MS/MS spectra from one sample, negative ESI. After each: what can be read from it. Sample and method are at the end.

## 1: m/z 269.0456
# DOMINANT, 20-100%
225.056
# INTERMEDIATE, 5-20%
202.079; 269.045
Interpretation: Likely formula C15H10O5 ([M-H]-, ion C15H9O5-).
Structure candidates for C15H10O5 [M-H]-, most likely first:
  Rheinanthrone, O=C(O)c1cc(O)c2c(c1)Cc1cccc(O)c1C2=O (0.15)
  none of these (0.85)
Assigned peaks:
  269.045 C15H9O5- (precursor)
  225.056 C14H9O3- (CO2 lost)

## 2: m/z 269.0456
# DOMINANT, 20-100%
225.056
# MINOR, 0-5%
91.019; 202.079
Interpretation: Likely formula C15H10O5 ([M-H]-, ion C15H9O5-).
Structure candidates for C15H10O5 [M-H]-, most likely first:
  Rheinanthrone, O=C(O)c1cc(O)c2c(c1)Cc1cccc(O)c1C2=O (0.14)
  none of these (0.86)
Assigned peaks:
  225.056 C14H9O3- (CO2 lost)

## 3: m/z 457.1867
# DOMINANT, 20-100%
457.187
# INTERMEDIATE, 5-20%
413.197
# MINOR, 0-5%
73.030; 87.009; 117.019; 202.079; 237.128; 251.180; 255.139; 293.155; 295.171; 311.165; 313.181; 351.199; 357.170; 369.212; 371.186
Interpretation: Ion formula probably C25H29O8-.
Assigned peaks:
  457.187 C25H29O8- (precursor)
  413.197 C24H29O6- (CO2 lost)
  371.186 C22H27O5- (C3H2O3 lost)
  357.170 C21H25O5-
  313.181 C20H25O3-
  311.165 C20H23O3-
  295.171 C20H23O2-
  293.155 C20H21O2-
  255.139 C17H19O2-
  251.180 C19H23-
  237.128 C17H17O-
  117.019 C4H5O4-
  87.009 C3H3O3-

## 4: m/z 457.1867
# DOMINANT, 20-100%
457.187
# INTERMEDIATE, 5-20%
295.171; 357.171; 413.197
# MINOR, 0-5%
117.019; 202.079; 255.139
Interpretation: Ion formula probably C25H29O8-.
Assigned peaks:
  457.187 C25H29O8- (precursor)
  413.197 C24H29O6- (CO2 lost)
  357.171 C21H25O5-
  295.171 C20H23O2-
  255.139 C17H19O2-
  117.019 C4H5O4-

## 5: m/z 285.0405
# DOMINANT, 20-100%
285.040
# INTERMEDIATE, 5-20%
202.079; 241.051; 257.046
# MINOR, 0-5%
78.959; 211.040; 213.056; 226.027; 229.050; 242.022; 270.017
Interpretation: Composition C15H9O6-; not identified further. Class: Anthracenes.
Assigned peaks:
  285.040 C15H9O6- (precursor)
  257.046 C14H9O5- (CO lost)
  241.051 C14H9O4- (CO2 lost)
  229.050 C13H9O4- (C2O2 lost)
  213.056 C13H9O3- (C2O3 lost)
  211.040 C13H7O3- (C2H2O3 lost)

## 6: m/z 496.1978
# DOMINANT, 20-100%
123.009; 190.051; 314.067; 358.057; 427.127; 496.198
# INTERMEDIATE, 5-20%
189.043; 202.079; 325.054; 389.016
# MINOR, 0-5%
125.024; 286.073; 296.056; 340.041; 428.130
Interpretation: Likely formula C25H27NO6 ([M+CH3COO]-, ion C27H30NO8-). Another ion of the same compound would help confirm this.
Assigned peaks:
  496.198 C27H30NO8- (precursor)
  427.127 C22H21NO8-•
  358.057 C17H12NO8-
  314.067 C16H12NO6-
  190.051 C10H8NO3-

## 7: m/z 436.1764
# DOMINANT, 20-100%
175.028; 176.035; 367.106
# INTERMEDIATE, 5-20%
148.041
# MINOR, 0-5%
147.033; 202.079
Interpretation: Likely formula C25H27NO6 ([M-H]-, ion C25H26NO6-).
Assigned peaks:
  367.106 C20H17NO6-•
  176.035 C9H6NO3-
  175.028 C9H5NO3-•
  148.041 C8H6NO2-

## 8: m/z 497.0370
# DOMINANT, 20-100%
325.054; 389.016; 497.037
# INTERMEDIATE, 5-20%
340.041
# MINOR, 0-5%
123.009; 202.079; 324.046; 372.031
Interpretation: Likely formula C24H18O8S2 ([M-H]-, ion C24H17O8S2-). Class: Benzene and substituted derivatives.
Structure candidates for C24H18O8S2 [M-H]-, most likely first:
  O=S(=O)(c1ccc(-c2ccc(S(=O)(=O)c3cc(O)ccc3O)cc2)cc1)c1cc(O)ccc1O (0.30)
  O=S(=O)(c1ccc(-c2ccc(S(=O)(=O)c3ccc(O)c(O)c3)cc2)cc1)c1ccc(O)c(O)c1 (in silico) (0.09)
  none of these (0.61)
Assigned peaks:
  497.037 C24H17O8S2- (precursor)
  389.016 C18H13O6S2-
  340.041 C18H12O5S-•
  325.054 C18H13O4S-
  324.046 C18H12O4S-•

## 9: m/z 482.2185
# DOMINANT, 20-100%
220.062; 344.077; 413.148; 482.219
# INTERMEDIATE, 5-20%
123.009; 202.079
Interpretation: Ion formula probably C27H32NO7-.
Assigned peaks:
  482.219 C27H32NO7- (precursor)
  413.148 C22H23NO7-•
  344.077 C17H14NO7-
  220.062 C11H10NO4-

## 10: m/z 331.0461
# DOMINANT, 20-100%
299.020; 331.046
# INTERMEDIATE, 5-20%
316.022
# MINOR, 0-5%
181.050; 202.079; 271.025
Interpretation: Likely formula C16H12O8 ([M-H]-, ion C16H11O8-).
Structure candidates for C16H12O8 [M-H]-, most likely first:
  Arthone C, COC(=O)c1c(O)c(O)cc2oc3cc(CO)cc(O)c3c(=O)c12 (0.13)
  none of these (0.87)
Assigned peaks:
  331.046 C16H11O8- (precursor)
  316.022 C15H8O8-•

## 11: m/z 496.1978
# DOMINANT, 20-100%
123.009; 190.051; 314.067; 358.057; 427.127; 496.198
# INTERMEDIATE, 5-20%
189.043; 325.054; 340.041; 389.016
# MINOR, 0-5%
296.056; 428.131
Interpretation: Likely formula C25H27NO6 ([M+CH3COO]-, ion C27H30NO8-). Another ion of the same compound would help confirm this.
Assigned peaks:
  496.198 C27H30NO8- (precursor)
  427.127 C22H21NO8-•
  358.057 C17H12NO8-
  314.067 C16H12NO6-
  296.056 C16H10NO5-
  190.051 C10H8NO3-

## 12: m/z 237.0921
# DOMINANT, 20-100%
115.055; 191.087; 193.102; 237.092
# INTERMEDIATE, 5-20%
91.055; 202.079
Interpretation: Composition C16H13O2-; not identified further.
Assigned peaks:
  237.092 C16H13O2- (precursor)
  193.102 C15H13- (CO2 lost)
  191.087 C15H11- (CH2O2 lost)
  115.055 C9H7-
  91.055 C7H7-

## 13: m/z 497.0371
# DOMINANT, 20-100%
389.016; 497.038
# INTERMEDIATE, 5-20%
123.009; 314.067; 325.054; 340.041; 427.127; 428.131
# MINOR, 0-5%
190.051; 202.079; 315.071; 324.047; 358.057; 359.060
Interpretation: Likely formula C24H18O8S2 ([M-H]-, ion C24H17O8S2-). Class: Benzene and substituted derivatives.
Structure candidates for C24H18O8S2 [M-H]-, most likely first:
  O=S(=O)(c1ccc(-c2ccc(S(=O)(=O)c3cc(O)ccc3O)cc2)cc1)c1cc(O)ccc1O (0.10)
  O=S(=O)(c1ccc(O)cc1)c1ccc(Oc2ccc(S(=O)(=O)c3ccc(O)c(O)c3)cc2)cc1 (in silico) (0.06)
  none of these (0.84)
Assigned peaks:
  497.038 C24H17O8S2- (precursor)
  389.016 C18H13O6S2-
  340.041 C18H12O5S-•
  325.054 C18H13O4S-
  324.047 C18H12O4S-•

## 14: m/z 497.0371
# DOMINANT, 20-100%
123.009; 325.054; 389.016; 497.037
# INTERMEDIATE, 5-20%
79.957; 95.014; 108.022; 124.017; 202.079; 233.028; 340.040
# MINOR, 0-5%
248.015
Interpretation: Likely formula C24H18O8S2 ([M-H]-, ion C24H17O8S2-). Class: Benzene and substituted derivatives.
Structure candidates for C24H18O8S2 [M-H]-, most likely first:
  O=S(=O)(c1ccc(-c2ccc(S(=O)(=O)c3cc(O)ccc3O)cc2)cc1)c1cc(O)ccc1O (0.10)
  O=S(=O)(c1ccc(O)cc1)c1ccc(Oc2ccc(S(=O)(=O)c3ccc(O)c(O)c3)cc2)cc1 (in silico) (0.06)
  none of these (0.84)
Assigned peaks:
  497.037 C24H17O8S2- (precursor)
  389.016 C18H13O6S2-
  340.040 C18H12O5S-•
  325.054 C18H13O4S-
  248.015 C12H8O4S-•
  233.028 C12H9O3S-
  124.017 C6H4O3-•
  108.022 C6H4O2-•
  95.014 C5H3O2-

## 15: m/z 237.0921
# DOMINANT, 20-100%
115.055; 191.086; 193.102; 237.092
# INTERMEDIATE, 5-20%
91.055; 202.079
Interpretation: Composition C16H13O2-; not identified further.
Assigned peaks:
  237.092 C16H13O2- (precursor)
  193.102 C15H13- (CO2 lost)
  191.086 C15H11- (CH2O2 lost)
  115.055 C9H7-
  91.055 C7H7-

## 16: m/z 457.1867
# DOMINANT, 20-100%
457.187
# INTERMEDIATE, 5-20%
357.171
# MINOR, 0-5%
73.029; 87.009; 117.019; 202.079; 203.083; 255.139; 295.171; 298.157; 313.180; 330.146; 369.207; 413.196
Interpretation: Ion formula probably C25H29O8-.
Assigned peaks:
  457.187 C25H29O8- (precursor)
  413.196 C24H29O6- (CO2 lost)
  369.207 C23H29O4- (C2O4 lost)
  357.171 C21H25O5-
  313.180 C20H25O3-
  298.157 C19H22O3-•
  295.171 C20H23O2-
  255.139 C17H19O2-
  117.019 C4H5O4-
  87.009 C3H3O3-
  73.029 C3H5O2-

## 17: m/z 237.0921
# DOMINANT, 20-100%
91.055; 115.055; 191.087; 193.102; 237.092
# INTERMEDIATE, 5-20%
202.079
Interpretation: Composition C16H13O2-; not identified further.
Assigned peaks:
  237.092 C16H13O2- (precursor)
  193.102 C15H13- (CO2 lost)
  191.087 C15H11- (CH2O2 lost)
  115.055 C9H7-
  91.055 C7H7-

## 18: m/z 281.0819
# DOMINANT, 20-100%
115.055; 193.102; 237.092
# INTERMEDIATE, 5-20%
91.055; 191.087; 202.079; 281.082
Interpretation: Likely formula C17H14O4 ([M-H]-, ion C17H13O4-).
Structure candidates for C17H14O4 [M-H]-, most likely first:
  O=C(O)C(Cc1ccccc1)=C(C(=O)O)c1ccccc1 (in silico) (0.08)
  O=C(O)c1ccc(C2CC2c2ccccc2)c(C(=O)O)c1 (0.06)
  2,2-diphenylcyclopropane-1,1-dicarboxylic acid, O=C(O)C1(C(=O)O)CC1(c1ccccc1)c1ccccc1 (0.04)
  2,3-diphenylcyclopropane-1,1-dicarboxylic acid, O=C(O)C1(C(=O)O)C(c2ccccc2)C1c1ccccc1 (0.04)
  none of these (0.78)
Assigned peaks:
  281.082 C17H13O4- (precursor)
  237.092 C16H13O2- (CO2 lost)
  193.102 C15H13- (C2O4 lost)
  191.087 C15H11- (C2H2O4 lost)
  115.055 C9H7-
  91.055 C7H7-

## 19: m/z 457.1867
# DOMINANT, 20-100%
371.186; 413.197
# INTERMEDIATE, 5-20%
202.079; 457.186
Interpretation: Composition C25H29O8-; not identified further.
Assigned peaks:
  457.186 C25H29O8- (precursor)
  413.197 C24H29O6- (CO2 lost)
  371.186 C22H27O5- (C3H2O3 lost)

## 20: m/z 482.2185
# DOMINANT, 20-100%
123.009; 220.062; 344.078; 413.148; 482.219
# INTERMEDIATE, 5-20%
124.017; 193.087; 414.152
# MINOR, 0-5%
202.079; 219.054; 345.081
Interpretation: Ion formula probably C27H32NO7-.
Assigned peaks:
  482.219 C27H32NO7- (precursor)
  413.148 C22H23NO7-•
  344.078 C17H14NO7-
  220.062 C11H10NO4-
  193.087 C11H13O3-
  124.017 C6H4O3-•

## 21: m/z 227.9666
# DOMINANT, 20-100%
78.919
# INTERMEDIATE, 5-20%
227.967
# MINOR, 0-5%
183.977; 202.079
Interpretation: Likely formula C8H8BrNO2 ([M-H]-, ion C8H7BrNO2-).
Assigned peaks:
  227.967 C8H7BrNO2- (precursor)
  78.919 Br-

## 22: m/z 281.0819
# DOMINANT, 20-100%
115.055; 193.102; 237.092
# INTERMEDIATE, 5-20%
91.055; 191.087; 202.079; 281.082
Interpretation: Likely formula C17H14O4 ([M-H]-, ion C17H13O4-).
Structure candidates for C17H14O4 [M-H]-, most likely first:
  O=C(O)C(Cc1ccccc1)=C(C(=O)O)c1ccccc1 (in silico) (0.08)
  O=C(O)c1ccc(C2CC2c2ccccc2)c(C(=O)O)c1 (0.06)
  2,2-diphenylcyclopropane-1,1-dicarboxylic acid, O=C(O)C1(C(=O)O)CC1(c1ccccc1)c1ccccc1 (0.04)
  2,3-diphenylcyclopropane-1,1-dicarboxylic acid, O=C(O)C1(C(=O)O)C(c2ccccc2)C1c1ccccc1 (0.04)
  none of these (0.78)
Assigned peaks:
  281.082 C17H13O4- (precursor)
  237.092 C16H13O2- (CO2 lost)
  193.102 C15H13- (C2O4 lost)
  191.087 C15H11- (C2H2O4 lost)
  115.055 C9H7-
  91.055 C7H7-

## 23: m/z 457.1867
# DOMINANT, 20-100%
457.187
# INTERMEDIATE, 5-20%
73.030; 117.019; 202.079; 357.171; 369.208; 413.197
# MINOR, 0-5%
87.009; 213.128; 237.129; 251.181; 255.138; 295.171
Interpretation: Ion formula probably C25H29O8-.
Assigned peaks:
  457.187 C25H29O8- (precursor)
  413.197 C24H29O6- (CO2 lost)
  357.171 C21H25O5-
  295.171 C20H23O2-
  255.138 C17H19O2-
  251.181 C19H23-
  237.129 C17H17O-
  213.128 C15H17O-
  117.019 C4H5O4-
  87.009 C3H3O3-
  73.030 C3H5O2-

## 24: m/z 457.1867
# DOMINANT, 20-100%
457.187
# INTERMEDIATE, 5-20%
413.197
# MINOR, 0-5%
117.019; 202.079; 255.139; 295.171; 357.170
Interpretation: Ion formula probably C25H29O8-.
Assigned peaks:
  457.187 C25H29O8- (precursor)
  413.197 C24H29O6- (CO2 lost)
  357.170 C21H25O5-
  295.171 C20H23O2-
  255.139 C17H19O2-
  117.019 C4H5O4-

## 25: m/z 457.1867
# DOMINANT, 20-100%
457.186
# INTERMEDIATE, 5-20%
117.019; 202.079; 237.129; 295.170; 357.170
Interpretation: Ion formula probably C25H29O8-.
Assigned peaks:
  457.186 C25H29O8- (precursor)
  357.170 C21H25O5-
  295.170 C20H23O2-
  237.129 C17H17O-
  117.019 C4H5O4-

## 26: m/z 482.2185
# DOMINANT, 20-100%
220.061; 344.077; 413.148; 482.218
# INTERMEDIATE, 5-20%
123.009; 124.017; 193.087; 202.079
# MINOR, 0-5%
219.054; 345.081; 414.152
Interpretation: Ion formula probably C27H32NO7-.
Assigned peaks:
  482.218 C27H32NO7- (precursor)
  413.148 C22H23NO7-•
  344.077 C17H14NO7-
  220.061 C11H10NO4-
  193.087 C11H13O3-
  124.017 C6H4O3-•

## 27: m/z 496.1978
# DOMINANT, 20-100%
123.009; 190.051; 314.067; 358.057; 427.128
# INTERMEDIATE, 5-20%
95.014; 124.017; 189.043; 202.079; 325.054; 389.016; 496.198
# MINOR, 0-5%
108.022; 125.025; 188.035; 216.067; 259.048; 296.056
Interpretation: Likely formula C25H27NO6 ([M+CH3COO]-, ion C27H30NO8-). Another ion of the same compound would help confirm this.
Assigned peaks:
  496.198 C27H30NO8- (precursor)
  427.128 C22H21NO8-•
  358.057 C17H12NO8-
  314.067 C16H12NO6-
  296.056 C16H10NO5-
  190.051 C10H8NO3-
  125.025 C6H5O3-
  95.014 C5H3O2-

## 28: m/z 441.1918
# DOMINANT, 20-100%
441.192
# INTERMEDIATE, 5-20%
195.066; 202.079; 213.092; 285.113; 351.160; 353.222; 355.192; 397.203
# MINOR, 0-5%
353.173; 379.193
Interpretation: Ion formula probably C25H29O7-.
Assigned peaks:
  441.192 C25H29O7- (precursor)
  397.203 C24H29O5- (CO2 lost)
  355.192 C22H27O4- (C3H2O3 lost)
  351.160 C22H23O4- (C3H6O3 lost)
  285.113 C17H17O4-
  213.092 C14H13O2-
  195.066 C10H11O4-

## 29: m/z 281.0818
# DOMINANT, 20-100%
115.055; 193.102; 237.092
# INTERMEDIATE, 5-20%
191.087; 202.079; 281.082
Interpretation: Likely formula C17H14O4 ([M-H]-, ion C17H13O4-).
Structure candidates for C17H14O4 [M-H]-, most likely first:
  O=C(O)C(Cc1ccccc1)=C(C(=O)O)c1ccccc1 (in silico) (0.08)
  O=C(O)c1ccc(C2CC2c2ccccc2)c(C(=O)O)c1 (0.06)
  2,2-diphenylcyclopropane-1,1-dicarboxylic acid, O=C(O)C1(C(=O)O)CC1(c1ccccc1)c1ccccc1 (0.04)
  2,3-diphenylcyclopropane-1,1-dicarboxylic acid, O=C(O)C1(C(=O)O)C(c2ccccc2)C1c1ccccc1 (0.04)
  none of these (0.78)
Assigned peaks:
  281.082 C17H13O4- (precursor)
  237.092 C16H13O2- (CO2 lost)
  193.102 C15H13- (C2O4 lost)
  191.087 C15H11- (C2H2O4 lost)
  115.055 C9H7-
